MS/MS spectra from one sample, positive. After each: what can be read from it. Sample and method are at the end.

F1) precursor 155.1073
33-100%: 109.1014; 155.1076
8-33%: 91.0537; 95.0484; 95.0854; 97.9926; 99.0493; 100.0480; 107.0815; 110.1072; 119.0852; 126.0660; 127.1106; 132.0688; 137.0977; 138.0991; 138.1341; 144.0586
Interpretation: Composition C9H15O2+; not identified further. RT = 4.6 min.
Peaks:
91.0537 C7H7+
95.0484 C6H7O+
95.0854 C7H11+
109.1014 C8H13+
119.0852 C9H11+
155.1076 precursor

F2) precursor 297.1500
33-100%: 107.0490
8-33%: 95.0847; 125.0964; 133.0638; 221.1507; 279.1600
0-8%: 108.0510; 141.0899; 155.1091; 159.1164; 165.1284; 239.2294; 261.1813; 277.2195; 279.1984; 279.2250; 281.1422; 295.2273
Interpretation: Composition C19H21O3+; not identified further. RT = 4.7 min.
Peaks:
95.0847 C7H11+
107.0490 C7H7O+
125.0964 C8H13O+
133.0638 C9H9O+
159.1164 C12H15+
165.1284 C11H17O+
Ranked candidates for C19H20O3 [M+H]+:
Platyphyllenone, O=C(C=CCCc1ccc(O)cc1)CCc1ccc(O)cc1, p=0.15
something else, p=0.85

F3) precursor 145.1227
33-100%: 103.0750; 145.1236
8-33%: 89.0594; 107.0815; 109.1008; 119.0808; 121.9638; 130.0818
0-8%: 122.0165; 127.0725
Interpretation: C8H17O2+; most likely C8H16O2 as [M+H]+. No structure assigned. RT = 4.9 min.
Peaks:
103.0750 C5H11O2+
109.1008 C8H13+
145.1236 precursor
Ranked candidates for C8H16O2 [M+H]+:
octanoate, CCCCCCCC(=O)O, p=0.39
Methyl heptanoate, CCCCCCC(=O)OC, p=0.14
Methyl 5-methylhexanoate, COC(=O)CCCC(C)C, p=0.08
something else, p=0.39

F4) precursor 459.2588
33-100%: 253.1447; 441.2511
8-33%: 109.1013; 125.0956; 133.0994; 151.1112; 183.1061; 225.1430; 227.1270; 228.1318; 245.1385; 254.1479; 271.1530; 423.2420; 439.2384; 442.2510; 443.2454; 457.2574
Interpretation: Not annotated. RT = 5.0 min

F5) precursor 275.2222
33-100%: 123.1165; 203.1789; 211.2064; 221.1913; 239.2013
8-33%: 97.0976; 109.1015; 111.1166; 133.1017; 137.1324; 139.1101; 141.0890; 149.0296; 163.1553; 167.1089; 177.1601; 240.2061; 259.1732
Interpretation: Composition C15H31O4+; not identified further. RT = 5.2 min.
Peaks:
109.1015 C8H13+
111.1166 C8H15+
123.1165 C9H15+
133.1017 C10H13+
137.1324 C10H17+
203.1789 C15H23+
211.2064 C14H27O+
221.1913 C15H25O+
239.2013 C15H27O2+
Ranked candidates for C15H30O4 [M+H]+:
Turpetholic acid A, CCCC(O)CCCCCCCCC(O)CC(=O)O, p=0.13
Cyclonerodiol B, CC1C(C(C)(O)CCC(O)C(C)(C)O)CCC1(C)O, p=0.09
3,15-dihydroxypentadecanoic acid, O=C(O)CC(O)CCCCCCCCCCCCO, p=0.05
something else, p=0.73

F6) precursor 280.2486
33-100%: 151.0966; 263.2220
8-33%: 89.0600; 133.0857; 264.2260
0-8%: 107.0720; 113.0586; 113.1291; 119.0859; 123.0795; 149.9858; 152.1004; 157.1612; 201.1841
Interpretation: C14H34NO4+; most likely C14H30O4 as [M+NH4]+. No structure assigned. Class: Organooxygen compounds. RT = 5.4 min.
Peaks:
119.0859 C9H11+
123.0795 C8H11O+
151.0966 C6H15O4+
201.1841 C12H25O2+
263.2220 C14H31O4+
Ranked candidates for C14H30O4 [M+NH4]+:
2-[2-(2-octoxyethoxy)ethoxy]ethanol, CCCCCCCCOCCOCCOCCO, p=0.18
2-[2-[2-(6-methylheptoxy)ethoxy]ethoxy]ethanol, CC(C)CCCCCOCCOCCOCCO, p=0.05
2-[2-[2-(5-methylheptoxy)ethoxy]ethoxy]ethanol, CCC(C)CCCCOCCOCCOCCO, p=0.04
something else, p=0.73

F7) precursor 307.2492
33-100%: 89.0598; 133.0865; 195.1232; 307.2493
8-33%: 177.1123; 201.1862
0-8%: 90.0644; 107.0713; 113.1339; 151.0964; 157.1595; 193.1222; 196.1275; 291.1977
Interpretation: Composition C16H35O5+; not identified further. Class: Organooxygen compounds. RT = 5.4 min.
Peaks:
89.0598 C4H9O2+
107.0713 C4H11O3+
133.0865 C6H13O3+
151.0964 C6H15O4+
157.1595 C10H21O+
177.1123 C8H17O4+
195.1232 C8H19O5+
201.1862 C12H25O2+
307.2493 precursor

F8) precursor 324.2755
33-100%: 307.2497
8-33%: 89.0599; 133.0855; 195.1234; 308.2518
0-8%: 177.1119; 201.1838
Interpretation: C16H38NO5+; most likely C16H34O5 as [M+NH4]+. No structure assigned. Class: Organooxygen compounds. RT = 5.4 min.
Peaks:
89.0599 C4H9O2+
133.0855 C6H13O3+
177.1119 C8H17O4+
195.1234 C8H19O5+
307.2497 C16H35O5+
Ranked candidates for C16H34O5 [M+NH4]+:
CCCCCCCCOCCOCCOCCOCCO, p=0.47
2-[2-[2-[2-(6-methylheptoxy)ethoxy]ethoxy]ethoxy]ethanol, CC(C)CCCCCOCCOCCOCCOCCO, p=0.11
2-[2-[2-[2-(5-methylheptoxy)ethoxy]ethoxy]ethoxy]ethanol, CCC(C)CCCCOCCOCCOCCOCCO, p=0.09
2-[2-[2-[2-(3-methylheptoxy)ethoxy]ethoxy]ethoxy]ethanol, CCCCC(C)CCOCCOCCOCCOCCO, p=0.06
something else, p=0.27

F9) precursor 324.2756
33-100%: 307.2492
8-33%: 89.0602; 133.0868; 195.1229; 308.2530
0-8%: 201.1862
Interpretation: C16H38NO5+; most likely C16H34O5 as [M+NH4]+. No structure assigned. Class: Organooxygen compounds. RT = 5.4 min.
Peaks:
89.0602 C4H9O2+
133.0868 C6H13O3+
195.1229 C8H19O5+
307.2492 C16H35O5+
Ranked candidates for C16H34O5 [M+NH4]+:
CCCCCCCCOCCOCCOCCOCCO, p=0.47
2-[2-[2-[2-(6-methylheptoxy)ethoxy]ethoxy]ethoxy]ethanol, CC(C)CCCCCOCCOCCOCCOCCO, p=0.11
2-[2-[2-[2-(5-methylheptoxy)ethoxy]ethoxy]ethoxy]ethanol, CCC(C)CCCCOCCOCCOCCOCCO, p=0.09
2-[2-[2-[2-(3-methylheptoxy)ethoxy]ethoxy]ethoxy]ethanol, CCCCC(C)CCOCCOCCOCCOCCO, p=0.06
something else, p=0.27

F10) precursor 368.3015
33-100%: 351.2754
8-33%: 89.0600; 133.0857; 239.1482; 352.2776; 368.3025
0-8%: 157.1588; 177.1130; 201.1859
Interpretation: C18H42NO6+; most likely C18H38O6 as [M+NH4]+. No structure assigned. Class: Organooxygen compounds. RT = 5.4 min.
Peaks:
89.0600 C4H9O2+
133.0857 C6H13O3+
157.1588 C10H21O+
177.1130 C8H17O4+
201.1859 C12H25O2+
239.1482 C10H23O6+
351.2754 C18H39O6+
368.3025 precursor
Ranked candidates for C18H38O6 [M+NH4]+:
3,6,9,12,15-Pentaoxatricosan-1-ol, CCCCCCCCOCCOCCOCCOCCOCCO, p=0.27
CCC(C)CCCCOCCOCCOCCOCCOCCO, p=0.08
CC(C)CCCCCOCCOCCOCCOCCOCCO, p=0.05
CCCCC(C)CCOCCOCCOCCOCCOCCO, p=0.04
something else, p=0.56

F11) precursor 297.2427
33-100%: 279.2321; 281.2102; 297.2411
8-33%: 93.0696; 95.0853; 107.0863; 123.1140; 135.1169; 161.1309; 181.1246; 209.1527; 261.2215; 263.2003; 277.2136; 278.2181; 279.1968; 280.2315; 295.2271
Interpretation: Composition C18H33O3+; not identified further. RT = 5.6 min.
Peaks:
93.0696 C7H9+
95.0853 C7H11+
107.0863 C8H11+
135.1169 C10H15+
209.1527 C13H21O2+
261.2215 C18H29O+
263.2003 C17H27O2+
279.2321 C18H31O2+
281.2102 C17H29O3+
297.2411 precursor

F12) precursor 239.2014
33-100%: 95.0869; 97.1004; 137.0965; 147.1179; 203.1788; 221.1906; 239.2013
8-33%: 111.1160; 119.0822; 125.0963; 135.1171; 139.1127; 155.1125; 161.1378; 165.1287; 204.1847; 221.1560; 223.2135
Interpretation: Composition C15H27O2+; not identified further. RT = 5.9 min.
Peaks:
97.1004 C7H13+
111.1160 C8H15+
125.0963 C8H13O+
135.1171 C10H15+
137.0965 C9H13O+
139.1127 C9H15O+
203.1788 C15H23+
221.1906 C15H25O+
239.2013 precursor
Ranked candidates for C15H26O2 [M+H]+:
1beta,6alpha-dihydroxy-4(14)-eudesmene, C=C1CCC(O)C2(C)CCC(C(C)C)C(O)C12, p=0.14
Alismoxide, CC(C)C1=CC2C(CCC2(C)O)C(C)(O)CC1, p=0.12
Bisabolol oxide B, CC1=CCC(C2(C)CCC(C(C)(C)O)O2)CC1, p=0.05
Oplopanone, CC(=O)C1CCC2C1C(C(C)C)CCC2(C)O, p=0.03
something else, p=0.66

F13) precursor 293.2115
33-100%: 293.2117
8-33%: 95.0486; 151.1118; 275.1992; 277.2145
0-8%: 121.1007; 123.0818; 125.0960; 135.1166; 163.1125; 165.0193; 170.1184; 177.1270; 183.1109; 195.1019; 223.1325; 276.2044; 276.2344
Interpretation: Composition C18H29O3+; not identified further. RT = 5.9 min.
Peaks:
95.0486 C6H7O+
121.1007 C9H13+
125.0960 C8H13O+
135.1166 C10H15+
151.1118 C10H15O+
163.1125 C11H15O+
177.1270 C12H17O+
195.1019 C11H15O3+
223.1325 C13H19O3+
275.1992 C18H27O2+
293.2117 precursor

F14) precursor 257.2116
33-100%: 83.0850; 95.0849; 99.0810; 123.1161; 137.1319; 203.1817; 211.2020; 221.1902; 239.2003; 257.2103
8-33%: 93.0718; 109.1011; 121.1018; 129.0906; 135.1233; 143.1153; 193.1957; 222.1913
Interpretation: Composition C15H29O3+; not identified further. RT = 6.0 min.
Peaks:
83.0850 C6H11+
95.0849 C7H11+
99.0810 C6H11O+
109.1011 C8H13+
121.1018 C9H13+
123.1161 C9H15+
129.0906 C7H13O2+
137.1319 C10H17+
193.1957 C14H25+
221.1902 C15H25O+
239.2003 C15H27O2+
257.2103 precursor

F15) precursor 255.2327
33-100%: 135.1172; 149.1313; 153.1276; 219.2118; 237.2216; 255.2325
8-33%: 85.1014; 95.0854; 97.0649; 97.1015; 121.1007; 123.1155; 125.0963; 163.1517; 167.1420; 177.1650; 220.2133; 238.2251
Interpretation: Composition C16H31O2+; not identified further. RT = 6.0 min.
Peaks:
85.1014 C6H13+
95.0854 C7H11+
97.0649 C6H9O+
97.1015 C7H13+
121.1007 C9H13+
125.0963 C8H13O+
135.1172 C10H15+
153.1276 C10H17O+
167.1420 C11H19O+
219.2118 C16H27+
237.2216 C16H29O+
255.2325 precursor

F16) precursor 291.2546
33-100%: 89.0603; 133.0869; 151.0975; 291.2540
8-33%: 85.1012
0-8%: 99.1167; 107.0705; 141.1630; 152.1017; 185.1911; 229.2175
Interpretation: C16H35O4+; most likely C16H34O4 as [M+H]+. No structure assigned. Class: Organooxygen compounds. RT = 6.2 min.
Peaks:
85.1012 C6H13+
99.1167 C7H15+
107.0705 C4H11O3+
141.1630 C10H21+
151.0975 C6H15O4+
185.1911 C12H25O+
229.2175 C14H29O2+
291.2540 precursor
Ranked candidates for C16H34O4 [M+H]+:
2-[2-(2-decoxyethoxy)ethoxy]ethanol, CCCCCCCCCCOCCOCCOCCO, p=0.30
2-[2-[2-(8-methylnonoxy)ethoxy]ethoxy]ethanol, CC(C)CCCCCCCOCCOCCOCCO, p=0.16
2-[2-[2-(7-methylnonoxy)ethoxy]ethoxy]ethanol, CCC(C)CCCCCCOCCOCCOCCO, p=0.06
2-[2-[2-(3-methylnonoxy)ethoxy]ethoxy]ethanol, CCCCCCC(C)CCOCCOCCOCCO, p=0.06
something else, p=0.42

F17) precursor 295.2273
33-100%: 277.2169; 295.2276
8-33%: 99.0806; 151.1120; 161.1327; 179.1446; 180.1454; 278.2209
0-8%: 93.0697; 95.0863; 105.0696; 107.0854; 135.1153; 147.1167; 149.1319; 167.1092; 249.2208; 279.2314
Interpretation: Composition C18H31O3+; not identified further. RT = 6.4 min.
Peaks:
93.0697 C7H9+
95.0863 C7H11+
99.0806 C6H11O+
105.0696 C8H9+
107.0854 C8H11+
147.1167 C11H15+
149.1319 C11H17+
151.1120 C10H15O+
161.1327 C12H17+
249.2208 C17H29O+
277.2169 C18H29O2+
295.2276 precursor

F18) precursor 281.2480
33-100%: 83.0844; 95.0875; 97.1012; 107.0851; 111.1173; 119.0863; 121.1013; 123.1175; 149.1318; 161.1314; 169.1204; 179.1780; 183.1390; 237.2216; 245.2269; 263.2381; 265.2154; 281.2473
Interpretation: Composition C18H33O2+; not identified further. Class: Fatty Acyls. RT = 6.4 min.
Peaks:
97.1012 C7H13+
107.0851 C8H11+
111.1173 C8H15+
119.0863 C9H11+
121.1013 C9H13+
123.1175 C9H15+
149.1318 C11H17+
183.1390 C11H19O2+
237.2216 C16H29O+
245.2269 C18H29+
263.2381 C18H31O+
265.2154 C17H29O2+
281.2473 precursor

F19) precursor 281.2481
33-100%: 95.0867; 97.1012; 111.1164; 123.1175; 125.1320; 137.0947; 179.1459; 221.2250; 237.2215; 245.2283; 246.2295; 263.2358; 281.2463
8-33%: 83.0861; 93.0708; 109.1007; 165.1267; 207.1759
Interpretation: Composition C18H33O2+; not identified further. RT = 6.4 min.
Peaks:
83.0861 C6H11+
93.0708 C7H9+
97.1012 C7H13+
109.1007 C8H13+
111.1164 C8H15+
123.1175 C9H15+
125.1320 C9H17+
165.1267 C11H17O+
221.2250 C16H29+
237.2215 C16H29O+
263.2358 C18H31O+
281.2463 precursor

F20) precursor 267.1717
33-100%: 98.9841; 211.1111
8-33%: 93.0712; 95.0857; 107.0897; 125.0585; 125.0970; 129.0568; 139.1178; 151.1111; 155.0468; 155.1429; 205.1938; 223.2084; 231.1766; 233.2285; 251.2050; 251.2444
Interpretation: Composition C12H28O4P+; not identified further. RT = 6.4 min.
Peaks:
95.0857 C7H11+
98.9841 H4O4P+
125.0970 C8H13O+
151.1111 C10H15O+
155.0468 C4H12O4P+
155.1429 C10H19O+
Ranked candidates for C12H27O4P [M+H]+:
Tributyl phosphate, CCCCOP(=O)(OCCCC)OCCCC, p=0.24
Triisobutyl phosphate, CC(C)COP(=O)(OCC(C)C)OCC(C)C, p=0.05
something else, p=0.71

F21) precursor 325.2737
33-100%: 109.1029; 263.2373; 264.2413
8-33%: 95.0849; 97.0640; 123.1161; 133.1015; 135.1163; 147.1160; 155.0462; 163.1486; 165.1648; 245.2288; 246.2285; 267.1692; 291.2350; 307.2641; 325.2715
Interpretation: Composition C20H37O3+; not identified further. RT = 6.6 min.
Peaks:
95.0849 C7H11+
97.0640 C6H9O+
123.1161 C9H15+
133.1015 C10H13+
135.1163 C10H15+
147.1160 C11H15+
163.1486 C12H19+
165.1648 C12H21+
263.2373 C18H31O+
307.2641 C20H35O2+
325.2715 precursor

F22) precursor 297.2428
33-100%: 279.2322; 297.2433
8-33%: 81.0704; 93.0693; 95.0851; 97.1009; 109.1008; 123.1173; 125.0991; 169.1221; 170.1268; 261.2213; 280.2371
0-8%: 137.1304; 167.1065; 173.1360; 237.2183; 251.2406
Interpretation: Composition C18H33O3+; not identified further. RT = 6.6 min.
Peaks:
81.0704 C6H9+
93.0693 C7H9+
95.0851 C7H11+
97.1009 C7H13+
109.1008 C8H13+
123.1173 C9H15+
167.1065 C10H15O2+
169.1221 C10H17O2+
261.2213 C18H29O+
279.2322 C18H31O2+
297.2433 precursor

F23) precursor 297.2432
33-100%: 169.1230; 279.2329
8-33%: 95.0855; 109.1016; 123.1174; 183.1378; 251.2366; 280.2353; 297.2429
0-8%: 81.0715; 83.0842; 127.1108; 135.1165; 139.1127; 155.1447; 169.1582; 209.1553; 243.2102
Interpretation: Composition C18H33O3+; not identified further. RT = 6.7 min.
Peaks:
95.0855 C7H11+
109.1016 C8H13+
123.1174 C9H15+
127.1108 C8H15O+
135.1165 C10H15+
139.1127 C9H15O+
169.1230 C10H17O2+
169.1582 C11H21O+
183.1378 C11H19O2+
243.2102 C18H27+
251.2366 C17H31O+
279.2329 C18H31O2+
297.2429 precursor

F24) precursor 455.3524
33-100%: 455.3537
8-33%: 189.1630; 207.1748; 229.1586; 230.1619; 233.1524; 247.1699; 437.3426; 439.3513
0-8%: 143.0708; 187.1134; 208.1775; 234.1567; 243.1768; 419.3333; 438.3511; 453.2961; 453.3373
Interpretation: Composition C30H47O3+; not identified further. RT = 7.2 min.
Peaks:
143.0708 C7H11O3+
189.1630 C14H21+
207.1748 C14H23O+
229.1586 C16H21O+
233.1524 C15H21O2+
247.1699 C16H23O2+
419.3333 C30H43O+
437.3426 C30H45O2+
438.3511 C30H46O2+•
455.3537 precursor

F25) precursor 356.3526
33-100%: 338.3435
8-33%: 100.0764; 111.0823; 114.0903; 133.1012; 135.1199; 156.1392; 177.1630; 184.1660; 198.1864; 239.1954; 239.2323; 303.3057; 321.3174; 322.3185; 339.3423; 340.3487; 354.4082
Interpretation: Composition C22H46NO2+; not identified further. RT = 7.4 min.
Peaks:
100.0764 C5H10NO+
114.0903 C6H12NO+
133.1012 C10H13+
156.1392 C9H18NO+
177.1630 C13H21+
198.1864 C12H24NO+
303.3057 C22H39+
338.3435 C22H44NO+

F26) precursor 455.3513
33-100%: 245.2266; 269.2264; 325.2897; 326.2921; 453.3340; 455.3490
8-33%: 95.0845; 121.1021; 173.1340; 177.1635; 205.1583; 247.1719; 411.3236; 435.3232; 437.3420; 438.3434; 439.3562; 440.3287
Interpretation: Composition C30H47O3+; not identified further. RT = 7.4 min.
Peaks:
95.0845 C7H11+
121.1021 C9H13+
177.1635 C13H21+
205.1583 C14H21O+
245.2266 C18H29+
269.2264 C20H29+
325.2897 C24H37+
411.3236 C28H43O2+
437.3420 C30H45O2+
440.3287 C29H44O3+•
455.3490 precursor

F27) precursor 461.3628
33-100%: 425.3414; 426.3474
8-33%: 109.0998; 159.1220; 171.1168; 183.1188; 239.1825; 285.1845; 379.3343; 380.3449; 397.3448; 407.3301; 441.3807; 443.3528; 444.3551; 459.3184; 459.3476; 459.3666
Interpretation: Composition C29H49O4+; not identified further. RT = 7.5 min.
Peaks:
171.1168 C13H15+
379.3343 C28H43+
380.3449 C28H44+•
397.3448 C28H45O+
407.3301 C29H43O+
425.3414 C29H45O2+
443.3528 C29H47O3+

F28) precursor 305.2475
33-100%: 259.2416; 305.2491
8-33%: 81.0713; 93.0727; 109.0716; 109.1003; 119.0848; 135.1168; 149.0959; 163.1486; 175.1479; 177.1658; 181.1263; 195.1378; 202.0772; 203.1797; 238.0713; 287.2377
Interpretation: Composition C20H33O2+; not identified further. RT = 7.6 min.
Peaks:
109.1003 C8H13+
119.0848 C9H11+
135.1168 C10H15+
149.0959 C10H13O+
163.1486 C12H19+
175.1479 C13H19+
195.1378 C12H19O2+
203.1797 C15H23+
259.2416 C19H31+
287.2377 C20H31O+
305.2491 precursor

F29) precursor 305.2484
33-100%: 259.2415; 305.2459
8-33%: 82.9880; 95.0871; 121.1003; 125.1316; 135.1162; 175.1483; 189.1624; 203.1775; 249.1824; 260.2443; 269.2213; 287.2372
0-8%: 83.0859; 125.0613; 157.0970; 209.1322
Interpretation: Composition C20H33O2+; not identified further. RT = 7.6 min.
Peaks:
83.0859 C6H11+
121.1003 C9H13+
125.1316 C9H17+
135.1162 C10H15+
175.1483 C13H19+
259.2415 C19H31+
287.2372 C20H31O+
305.2459 precursor

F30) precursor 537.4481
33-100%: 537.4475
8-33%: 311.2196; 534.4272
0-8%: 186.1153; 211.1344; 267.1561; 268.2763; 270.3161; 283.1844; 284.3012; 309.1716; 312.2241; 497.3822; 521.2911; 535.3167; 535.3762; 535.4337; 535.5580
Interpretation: Unknown. RT = 9.7 min

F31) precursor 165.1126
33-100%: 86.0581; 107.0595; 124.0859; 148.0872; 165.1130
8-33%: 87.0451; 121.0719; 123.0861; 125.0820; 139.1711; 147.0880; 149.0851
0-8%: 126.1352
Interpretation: Composition C8H13N4+; not identified further. RT = 9.9 min.
Peaks:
107.0595 C6H7N2+
124.0859 C6H10N3+
125.0820 C5H9N4+
148.0872 C8H10N3+
165.1130 precursor

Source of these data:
Listed for the study as a whole: Homo sapiens, environmental samples
MS platform: maXis
Preparation in this study: Swab samples extracted and analysed by LC-MS/MS on a maXis QTOF instrument; samples run in 96-well plates.
Sample metadata: material: house wall surface
Study: Amazon skin and environmental samples
Tags: Amazon, skin, environment
